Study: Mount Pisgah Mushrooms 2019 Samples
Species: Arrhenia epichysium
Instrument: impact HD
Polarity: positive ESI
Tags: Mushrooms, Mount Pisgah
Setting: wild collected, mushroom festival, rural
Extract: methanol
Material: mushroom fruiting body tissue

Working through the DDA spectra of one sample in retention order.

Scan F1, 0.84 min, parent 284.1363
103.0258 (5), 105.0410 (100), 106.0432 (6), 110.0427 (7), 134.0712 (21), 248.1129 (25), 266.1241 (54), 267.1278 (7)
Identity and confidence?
Ion C11H18N5O4+; neutral C11H17N5O4, RDBE 6; structure open.
Peak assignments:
  m/z 266.1241 C11H16N5O3+ loss of H2O
  m/z 248.1129 C11H14N5O2+ loss of 2 H2O
  m/z 134.0712 C7H8N3+ loss of C4H10N2O4

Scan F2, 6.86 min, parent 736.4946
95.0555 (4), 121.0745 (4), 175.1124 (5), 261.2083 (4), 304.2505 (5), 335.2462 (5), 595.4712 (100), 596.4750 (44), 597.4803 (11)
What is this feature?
phosphatidylethanolamine; PE 36:6; C41H70NO8P; [M+H]+. Only the total of carbons and double bonds is known.
Peak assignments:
  m/z 595.4712 C39H63O4+ loss of C2H8NO4P
  m/z 175.1124 C12H15O+

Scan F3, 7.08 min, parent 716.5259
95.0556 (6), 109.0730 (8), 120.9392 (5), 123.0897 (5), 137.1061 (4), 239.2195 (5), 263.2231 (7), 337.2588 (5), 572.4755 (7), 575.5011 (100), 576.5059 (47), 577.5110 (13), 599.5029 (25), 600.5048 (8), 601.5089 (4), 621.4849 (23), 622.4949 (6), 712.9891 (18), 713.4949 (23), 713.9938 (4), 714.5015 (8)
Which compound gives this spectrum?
Fragments are those of a phosphatidylethanolamine. Mass fits PE 34:2, C39H74NO8P, as [M+H]+.
Peak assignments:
  m/z 622.4949 C37H69NO4P+ loss of C2H6O4
  m/z 621.4849 C34H70O7P+ loss of C5H5NO
  m/z 575.5011 C37H67O4+ loss of C2H8NO4P
  m/z 263.2231 C14H31O4+

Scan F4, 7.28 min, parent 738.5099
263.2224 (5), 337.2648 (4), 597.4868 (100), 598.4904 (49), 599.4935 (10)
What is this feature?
Fragments are those of a phosphatidylethanolamine. Mass fits PE 36:5, C41H72NO8P, as [M+H]+. Sum composition; the individual chains are not resolved.
Peak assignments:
  m/z 597.4868 C39H65O4+ loss of C2H8NO4P
  m/z 263.2224 C14H31O4+

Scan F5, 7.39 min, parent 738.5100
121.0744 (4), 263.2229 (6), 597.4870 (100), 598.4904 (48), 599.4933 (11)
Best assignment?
Level 3: PE 36:5 | C41H72NO8P | [M+H]+.
Peak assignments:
  m/z 597.4870 C39H65O4+ loss of C2H8NO4P
  m/z 263.2229 C14H31O4+

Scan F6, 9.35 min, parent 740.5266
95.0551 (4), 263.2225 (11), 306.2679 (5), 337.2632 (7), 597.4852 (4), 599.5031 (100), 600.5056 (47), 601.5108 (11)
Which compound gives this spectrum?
phosphatidylethanolamine; PE 36:4; C41H74NO8P; [M+H]+.
Peak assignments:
  m/z 599.5031 C39H67O4+ loss of C2H8NO4P
  m/z 263.2225 C14H31O4+
